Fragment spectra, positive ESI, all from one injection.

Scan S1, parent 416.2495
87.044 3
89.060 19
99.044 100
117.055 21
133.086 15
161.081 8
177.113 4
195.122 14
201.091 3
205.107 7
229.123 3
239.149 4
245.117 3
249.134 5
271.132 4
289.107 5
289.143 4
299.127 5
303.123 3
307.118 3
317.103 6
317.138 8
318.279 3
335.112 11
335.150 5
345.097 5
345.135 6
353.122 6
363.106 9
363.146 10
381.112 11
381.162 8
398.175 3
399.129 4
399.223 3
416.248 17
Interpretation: Likely formula C17H34O10 ([M+NH4]+, ion C17H38NO10+). RT = 3.9 min.
Annotated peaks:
- 89.060 = C4H9O2+
- 99.044 = C5H7O2+
- 117.055 = C5H9O3+
- 133.086 = C6H13O3+
- 161.081 = C7H13O4+
- 195.122 = C8H19O5+
- 205.107 = C9H17O5+
- 239.149 = C10H23O6+
- 416.248 = C17H38NO10+ (precursor)

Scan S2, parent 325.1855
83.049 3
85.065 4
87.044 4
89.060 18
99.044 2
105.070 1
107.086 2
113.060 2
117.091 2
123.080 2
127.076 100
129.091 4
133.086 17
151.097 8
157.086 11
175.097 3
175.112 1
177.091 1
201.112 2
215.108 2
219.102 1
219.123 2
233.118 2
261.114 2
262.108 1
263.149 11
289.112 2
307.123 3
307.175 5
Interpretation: Likely formula C14H28O8 ([M+H]+, ion C14H29O8+). RT = 3.9 min.
Annotated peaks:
- 85.065 = C5H9O+
- 89.060 = C4H9O2+
- 127.076 = C7H11O2+
- 129.091 = C7H13O2+
- 133.086 = C6H13O3+
- 151.097 = C6H15O4+
- 157.086 = C8H13O3+
- 263.149 = C12H23O6+ (loss of C2H6O2)
- 307.175 = C14H27O7+ (loss of H2O)

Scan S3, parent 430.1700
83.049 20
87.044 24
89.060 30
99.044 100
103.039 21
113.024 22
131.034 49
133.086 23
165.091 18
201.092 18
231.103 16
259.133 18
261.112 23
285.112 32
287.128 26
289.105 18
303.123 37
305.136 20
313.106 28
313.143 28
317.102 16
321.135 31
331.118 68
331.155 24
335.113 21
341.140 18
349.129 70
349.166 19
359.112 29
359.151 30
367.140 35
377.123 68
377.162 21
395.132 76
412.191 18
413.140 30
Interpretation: Likely formula C19H24O10 ([M+NH4]+, ion C19H28NO10+). RT = 3.9 min.
Annotated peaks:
- 83.049 = C5H7O+
- 87.044 = C4H7O2+
- 89.060 = C4H9O2+
- 99.044 = C5H7O2+
- 103.039 = C4H7O3+
- 113.024 = C5H5O3+
- 131.034 = C5H7O4+
- 133.086 = C6H13O3+
- 165.091 = C10H13O2+
- 201.092 = C13H13O2+
- 231.103 = C14H15O3+
- 259.133 = C16H19O3+
- 261.112 = C15H17O4+
- 285.112 = C17H17O4+
- 287.128 = C17H19O4+
- 303.123 = C17H19O5+
- 313.106 = C18H17O5+
- 317.102 = C17H17O6+
- 321.135 = C17H21O6+
- 331.118 = C18H19O6+ (loss of CH9NO4)
- 335.113 = C17H19O7+ (loss of C2H9NO3)
- 349.129 = C18H21O7+ (loss of CH7NO3)
- 359.112 = C19H19O7+ (loss of H9NO3)
- 367.140 = C18H23O8+ (loss of CH5NO2)
- 377.123 = C19H21O8+ (loss of 2 H2O + NH3)

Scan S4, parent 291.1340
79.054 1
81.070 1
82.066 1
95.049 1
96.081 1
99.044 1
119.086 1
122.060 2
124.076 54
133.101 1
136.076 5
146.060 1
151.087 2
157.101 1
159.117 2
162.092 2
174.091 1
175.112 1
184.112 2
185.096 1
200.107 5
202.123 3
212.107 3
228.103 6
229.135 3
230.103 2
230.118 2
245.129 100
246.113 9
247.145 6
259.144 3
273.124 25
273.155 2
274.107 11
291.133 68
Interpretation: Ion formula C15H19N2O4+; adduct and structure open. RT = 3.9 min.
Annotated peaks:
- 124.076 = C7H10NO+
- 136.076 = C8H10NO+
- 200.107 = C13H14NO+ (loss of C2H5NO3)
- 228.103 = C14H14NO2+ (loss of CH5NO2)
- 245.129 = C14H17N2O2+ (loss of CH2O2)
- 246.113 = C14H16NO3+ (loss of CH3NO)
- 247.145 = C14H19N2O2+ (loss of CO2)
- 273.124 = C15H17N2O3+ (loss of H2O)
- 274.107 = C15H16NO4+ (loss of NH3)
- 291.133 = C15H19N2O4+ (precursor)

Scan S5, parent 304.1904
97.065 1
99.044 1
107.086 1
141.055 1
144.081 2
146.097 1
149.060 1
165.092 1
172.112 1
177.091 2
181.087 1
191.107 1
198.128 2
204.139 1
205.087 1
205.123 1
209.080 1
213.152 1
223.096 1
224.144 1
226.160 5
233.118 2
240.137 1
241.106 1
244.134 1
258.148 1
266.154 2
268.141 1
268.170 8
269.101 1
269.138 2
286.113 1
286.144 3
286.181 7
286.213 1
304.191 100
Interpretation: Best ion formula, uncertain: C18H26NO3+. RT = 4.0 min.
Annotated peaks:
- 97.065 = C6H9O+
- 99.044 = C5H7O2+
- 107.086 = C8H11+
- 141.055 = C7H9O3+
- 144.081 = C10H10N+
- 146.097 = C10H12N+
- 149.060 = C9H9O2+
- 165.092 = C10H13O2+
- 172.112 = C12H14N+
- 177.091 = C11H13O2+
- 181.087 = C10H13O3+
- 191.107 = C12H15O2+
- 198.128 = C14H16N+
- 204.139 = C13H18NO+
- 205.087 = C12H13O3+ (loss of C6H13N)
- 205.123 = C13H17O2+ (loss of C5H9NO)
- 224.144 = C16H18N+ (loss of C2H8O3)
- 226.160 = C16H20N+ (loss of C2H6O3)
- 233.118 = C14H17O3+ (loss of C4H9N)
- 244.134 = C15H18NO2+ (loss of C3H8O)
- 258.148 = C16H20NO2+ (loss of C2H6O)
- 268.170 = C18H22NO+ (loss of 2 H2O)
- 286.181 = C18H24NO2+ (loss of H2O)
- 304.191 = C18H26NO3+ (precursor)

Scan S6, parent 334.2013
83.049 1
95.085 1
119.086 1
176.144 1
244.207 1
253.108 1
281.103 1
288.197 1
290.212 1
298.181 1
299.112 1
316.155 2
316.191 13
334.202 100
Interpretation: Likely formula C19H27NO4 ([M+H]+, ion C19H28NO4+). RT = 4.0 min.
Annotated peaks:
- 83.049 = C5H7O+
- 95.085 = C7H11+
- 176.144 = C12H18N+
- 288.197 = C18H26NO2+ (loss of CH2O2)
- 290.212 = C18H28NO2+ (loss of CO2)
- 298.181 = C19H24NO2+ (loss of 2 H2O)
- 316.191 = C19H26NO3+ (loss of H2O)
- 334.202 = C19H28NO4+ (precursor)

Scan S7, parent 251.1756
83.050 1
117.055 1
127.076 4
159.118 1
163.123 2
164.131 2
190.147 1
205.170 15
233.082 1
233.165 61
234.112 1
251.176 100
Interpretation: Likely formula C14H22N2O2 ([M+H]+, ion C14H23N2O2+). RT = 4.0 min.
Annotated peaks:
- 127.076 = C7H11O2+
- 205.170 = C13H21N2+ (loss of CH2O2)
- 233.165 = C14H21N2O+ (loss of H2O)
- 251.176 = C14H23N2O2+ (precursor)

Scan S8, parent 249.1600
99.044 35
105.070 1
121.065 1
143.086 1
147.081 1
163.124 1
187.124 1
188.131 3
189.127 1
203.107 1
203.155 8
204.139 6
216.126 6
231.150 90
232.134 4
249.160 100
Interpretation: Likely formula C14H20N2O2 ([M+H]+, ion C14H21N2O2+). RT = 4.0 min.
Annotated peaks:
- 99.044 = C5H7O2+
- 203.155 = C13H19N2+ (loss of CH2O2)
- 204.139 = C13H18NO+ (loss of CH3NO)
- 231.150 = C14H19N2O+ (loss of H2O)
- 232.134 = C14H18NO2+ (loss of NH3)
- 249.160 = C14H21N2O2+ (precursor)

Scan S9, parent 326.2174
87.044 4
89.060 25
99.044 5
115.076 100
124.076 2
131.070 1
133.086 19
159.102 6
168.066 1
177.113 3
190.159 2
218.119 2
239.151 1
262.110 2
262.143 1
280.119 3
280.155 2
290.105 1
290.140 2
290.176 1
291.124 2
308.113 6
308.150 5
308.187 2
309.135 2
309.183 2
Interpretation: Likely formula C14H28O7 ([M+NH4]+, ion C14H32NO7+). RT = 4.0 min.
Annotated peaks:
- 89.060 = C4H9O2+
- 99.044 = C5H7O2+
- 115.076 = C6H11O2+
- 133.086 = C6H13O3+
- 159.102 = C8H15O3+
Structure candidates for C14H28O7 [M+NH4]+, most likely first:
- CC(=O)CCOCCOCCOCCOCCOCCO 0.41
- C=COCCOCCOCCOCCOCCOCCO 0.26
- CCCC(=O)OCCOCCOCCOCCOCCO 0.03
- something else 0.30

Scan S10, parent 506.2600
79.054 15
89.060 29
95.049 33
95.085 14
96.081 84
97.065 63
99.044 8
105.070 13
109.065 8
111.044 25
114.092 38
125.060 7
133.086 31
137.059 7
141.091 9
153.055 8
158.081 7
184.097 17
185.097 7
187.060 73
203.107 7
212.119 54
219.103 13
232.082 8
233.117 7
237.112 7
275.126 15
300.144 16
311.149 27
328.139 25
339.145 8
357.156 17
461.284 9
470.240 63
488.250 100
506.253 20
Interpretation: Likely formula C23H39NO11 ([M+H]+, ion C23H40NO11+). RT = 4.0 min.
Annotated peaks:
- 79.054 = C6H7+
- 89.060 = C4H9O2+
- 95.049 = C6H7O+
- 95.085 = C7H11+
- 96.081 = C6H10N+
- 97.065 = C6H9O+
- 99.044 = C5H7O2+
- 105.070 = C8H9+
- 109.065 = C7H9O+
- 111.044 = C6H7O2+
- 114.092 = C6H12NO+
- 125.060 = C7H9O2+
- 133.086 = C6H13O3+
- 137.059 = C8H9O2+
- 141.091 = C8H13O2+
- 153.055 = C8H9O3+
- 158.081 = C7H12NO3+
- 184.097 = C9H14NO3+
- 185.097 = C13H13O+
- 187.060 = C8H11O5+
- 203.107 = C13H15O2+
- 212.119 = C15H16O+•
- 232.082 = C9H14NO6+
- 233.117 = C14H17O3+
- 237.112 = C13H17O4+
- 300.144 = C14H22NO6+
- 311.149 = C16H23O6+
- 328.139 = C15H22NO7+
- 357.156 = C17H25O8+
- 470.240 = C23H36NO9+ (loss of 2 H2O)
- 488.250 = C23H38NO10+ (loss of H2O)

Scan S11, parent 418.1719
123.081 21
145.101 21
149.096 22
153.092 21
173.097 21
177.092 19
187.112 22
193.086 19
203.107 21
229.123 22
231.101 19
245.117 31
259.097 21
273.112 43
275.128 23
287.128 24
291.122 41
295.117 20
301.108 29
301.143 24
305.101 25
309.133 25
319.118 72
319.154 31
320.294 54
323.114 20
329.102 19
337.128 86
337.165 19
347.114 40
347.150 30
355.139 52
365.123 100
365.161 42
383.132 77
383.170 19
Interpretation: Likely formula C18H24O10 ([M+NH4]+, ion C18H28NO10+). RT = 4.2 min.
Annotated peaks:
- 123.081 = C8H11O+
- 145.101 = C11H13+
- 149.096 = C10H13O+
- 153.092 = C9H13O2+
- 173.097 = C12H13O+
- 177.092 = C11H13O2+
- 187.112 = C13H15O+
- 193.086 = C11H13O3+
- 203.107 = C13H15O2+
- 229.123 = C15H17O2+
- 245.117 = C15H17O3+
- 259.097 = C15H15O4+
- 273.112 = C16H17O4+
- 275.128 = C16H19O4+
- 287.128 = C17H19O4+
- 295.117 = C15H19O6+
- 301.108 = C17H17O5+
- 305.101 = C16H17O6+
- 309.133 = C16H21O6+
- 319.118 = C17H19O6+ (loss of CH9NO4)
- 323.114 = C16H19O7+ (loss of C2H9NO3)
- 329.102 = C18H17O6+ (loss of H11NO4)
- 337.128 = C17H21O7+ (loss of CH7NO3)
- 347.114 = C18H19O7+ (loss of H9NO3)
- 355.139 = C17H23O8+ (loss of CH5NO2)
- 365.123 = C18H21O8+ (loss of 2 H2O + NH3)

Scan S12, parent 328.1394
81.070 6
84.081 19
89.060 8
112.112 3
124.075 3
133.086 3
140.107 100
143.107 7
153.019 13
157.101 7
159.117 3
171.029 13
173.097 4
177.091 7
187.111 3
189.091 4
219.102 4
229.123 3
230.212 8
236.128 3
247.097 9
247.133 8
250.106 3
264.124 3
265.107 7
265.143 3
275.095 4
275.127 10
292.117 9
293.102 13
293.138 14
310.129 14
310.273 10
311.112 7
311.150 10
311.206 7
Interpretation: Ion formula C15H22NO7+; adduct and structure open. RT = 4.2 min.
Annotated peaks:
- 81.070 = C6H9+
- 84.081 = C5H10N+
- 89.060 = C4H9O2+
- 140.107 = C8H14NO+
- 143.107 = C8H15O2+
- 153.019 = C7H5O4+
- 157.101 = C12H13+
- 171.029 = C7H7O5+
- 177.091 = C11H13O2+
- 247.097 = C14H15O4+ (loss of CH7NO3)
- 265.107 = C14H17O5+ (loss of CH5NO2)
- 292.117 = C15H18NO5+ (loss of 2 H2O)
- 293.102 = C15H17O6+ (loss of H2O + NH3)
- 310.129 = C15H20NO6+ (loss of H2O)
- 311.112 = C15H19O7+ (loss of NH3)

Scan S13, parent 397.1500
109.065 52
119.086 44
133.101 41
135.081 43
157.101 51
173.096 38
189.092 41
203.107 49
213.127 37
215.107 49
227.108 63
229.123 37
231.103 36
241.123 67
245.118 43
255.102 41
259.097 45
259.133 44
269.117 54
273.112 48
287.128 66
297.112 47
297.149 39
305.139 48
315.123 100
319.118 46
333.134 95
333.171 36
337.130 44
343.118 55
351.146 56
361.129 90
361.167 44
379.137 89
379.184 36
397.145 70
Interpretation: Ion formula C19H25O9+; adduct and structure open. RT = 4.2 min.
Annotated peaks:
- 109.065 = C7H9O+
- 119.086 = C9H11+
- 133.101 = C10H13+
- 135.081 = C9H11O+
- 157.101 = C12H13+
- 173.096 = C12H13O+
- 189.092 = C12H13O2+
- 203.107 = C13H15O2+
- 213.127 = C15H17O+
- 215.107 = C14H15O2+
- 227.108 = C15H15O2+
- 229.123 = C15H17O2+
- 241.123 = C16H17O2+
- 245.118 = C15H17O3+
- 255.102 = C16H15O3+
- 259.097 = C15H15O4+
- 259.133 = C16H19O3+
- 269.117 = C17H17O3+
- 273.112 = C16H17O4+
- 287.128 = C17H19O4+
- 297.112 = C18H17O4+
- 305.139 = C17H21O5+ (loss of C2H4O4)
- 315.123 = C18H19O5+ (loss of CH6O4)
- 319.118 = C17H19O6+ (loss of C2H6O3)
- 333.134 = C18H21O6+ (loss of CH2O2 + H2O)
- 337.130 = C17H21O7+ (loss of C2H4O2)
- 343.118 = C19H19O6+ (loss of 3 H2O)
- 351.146 = C18H23O7+ (loss of CH2O2)
- 361.129 = C19H21O7+ (loss of 2 H2O)

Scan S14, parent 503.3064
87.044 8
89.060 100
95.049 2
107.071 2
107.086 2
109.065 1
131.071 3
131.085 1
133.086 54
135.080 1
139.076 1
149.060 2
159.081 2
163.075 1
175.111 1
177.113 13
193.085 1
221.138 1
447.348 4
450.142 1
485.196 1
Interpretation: [M+H]+ of undecaethylene glycol (C22H46O12); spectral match. OCCOCCOCCOCCOCCOCCOCCOCCOCCOCCOCCO. Belongs to Organic oxygen compounds / Organooxygen compounds. RT = 4.3 min.
Annotated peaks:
- 87.044 = C4H7O2+
- 89.060 = C4H9O2+ (piece *CCOCCO)
- 107.071 = C4H11O3+ (piece *OCCOCCO)
- 131.071 = C6H11O3+
- 133.086 = C6H13O3+ (piece *CCOCCOCCO)
- 177.113 = C8H17O4+ (piece *CCOCCOCCOCCO)
- 221.138 = C10H21O5+ (piece *CCOCCOCCOCCOCCO)

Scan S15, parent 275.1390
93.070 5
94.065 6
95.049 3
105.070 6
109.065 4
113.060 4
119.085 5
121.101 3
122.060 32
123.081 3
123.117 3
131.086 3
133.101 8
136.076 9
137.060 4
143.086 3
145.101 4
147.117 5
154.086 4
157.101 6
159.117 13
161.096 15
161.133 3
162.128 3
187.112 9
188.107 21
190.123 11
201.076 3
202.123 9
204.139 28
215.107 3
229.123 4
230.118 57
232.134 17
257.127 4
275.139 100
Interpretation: Ion formula C15H19N2O3+; adduct and structure open. RT = 4.3 min.
Annotated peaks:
- 93.070 = C7H9+
- 94.065 = C6H8N+
- 95.049 = C6H7O+
- 105.070 = C8H9+
- 109.065 = C7H9O+
- 113.060 = C6H9O2+
- 119.085 = C9H11+
- 121.101 = C9H13+
- 122.060 = C7H8NO+
- 123.081 = C8H11O+
- 123.117 = C9H15+
- 131.086 = C10H11+
- 133.101 = C10H13+
- 136.076 = C8H10NO+
- 137.060 = C8H9O2+
- 143.086 = C11H11+
- 145.101 = C11H13+
- 147.117 = C11H15+
- 154.086 = C8H12NO2+
- 157.101 = C12H13+
- 159.117 = C12H15+
- 161.096 = C11H13O+
- 161.133 = C12H17+
- 162.128 = C11H16N+
- 187.112 = C13H15O+ (loss of C2H4N2O2)
- 188.107 = C12H14NO+ (loss of C3H5NO2)
- 190.123 = C12H16NO+ (loss of C3H3NO2)
- 202.123 = C13H16NO+ (loss of C2H3NO2)
- 204.139 = C13H18NO+ (loss of C2HNO2)
- 215.107 = C14H15O2+ (loss of CH4N2O)
- 230.118 = C14H16NO2+ (loss of CH3NO)
- 232.134 = C14H18NO2+ (loss of HNCO)
- 275.139 = C15H19N2O3+ (precursor)

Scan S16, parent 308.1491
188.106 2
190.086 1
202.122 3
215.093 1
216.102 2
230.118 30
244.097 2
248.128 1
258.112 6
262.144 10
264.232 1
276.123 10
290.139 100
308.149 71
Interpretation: Likely formula C16H21NO5 ([M+H]+, ion C16H22NO5+). RT = 4.3 min.
Annotated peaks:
- 230.118 = C14H16NO2+ (loss of C2H6O3)
- 258.112 = C15H16NO3+ (loss of CH6O2)
- 262.144 = C15H20NO3+ (loss of CH2O2)
- 276.123 = C15H18NO4+ (loss of CH4O)
- 290.139 = C16H20NO4+ (loss of H2O)
- 308.149 = C16H22NO5+ (precursor)

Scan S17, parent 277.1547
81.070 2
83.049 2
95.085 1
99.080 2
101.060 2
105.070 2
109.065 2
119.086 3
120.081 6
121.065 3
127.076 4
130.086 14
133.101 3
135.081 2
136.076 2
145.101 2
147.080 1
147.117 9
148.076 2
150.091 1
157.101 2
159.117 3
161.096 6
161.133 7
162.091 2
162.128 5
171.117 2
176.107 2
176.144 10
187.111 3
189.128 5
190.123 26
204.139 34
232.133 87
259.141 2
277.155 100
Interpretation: Likely formula C15H20N2O3 ([M+H]+, ion C15H21N2O3+). RT = 4.3 min.
Annotated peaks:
- 120.081 = C8H10N+
- 127.076 = C7H11O2+
- 130.086 = C6H12NO2+
- 147.117 = C11H15+
- 161.096 = C11H13O+
- 161.133 = C12H17+
- 162.128 = C11H16N+
- 176.144 = C12H18N+
- 189.128 = C13H17O+ (loss of C2H4N2O2)
- 190.123 = C12H16NO+ (loss of C3H5NO2)
- 204.139 = C13H18NO+ (loss of C2H3NO2)
- 232.133 = C14H18NO2+ (loss of CH3NO)
- 277.155 = C15H21N2O3+ (precursor)

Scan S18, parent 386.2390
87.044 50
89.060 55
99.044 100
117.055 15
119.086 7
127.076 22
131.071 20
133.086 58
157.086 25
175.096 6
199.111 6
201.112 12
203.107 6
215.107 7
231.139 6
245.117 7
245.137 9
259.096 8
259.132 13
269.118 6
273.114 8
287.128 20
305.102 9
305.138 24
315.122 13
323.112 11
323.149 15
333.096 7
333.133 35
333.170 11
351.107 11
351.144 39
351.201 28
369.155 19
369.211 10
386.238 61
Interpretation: Likely formula C16H32O9 ([M+NH4]+, ion C16H36NO9+). RT = 4.4 min.
Annotated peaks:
- 87.044 = C4H7O2+
- 89.060 = C4H9O2+
- 99.044 = C5H7O2+
- 117.055 = C5H9O3+
- 119.086 = C9H11+
- 127.076 = C7H11O2+
- 131.071 = C6H11O3+
- 133.086 = C6H13O3+
- 157.086 = C8H13O3+
- 175.096 = C8H15O4+
- 199.111 = C14H15O+
- 201.112 = C10H17O4+
- 203.107 = C13H15O2+
- 351.201 = C16H31O8+ (loss of H2O + NH3)
- 369.211 = C16H33O9+ (loss of NH3)
- 386.238 = C16H36NO9+ (precursor)

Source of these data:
Species named by the depositors: Coral reef
Material: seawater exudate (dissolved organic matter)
Setting: coral reef, Mo'orea (mesocosm incubation)
Title: IIN - Coral Reef Metabolites Moorea
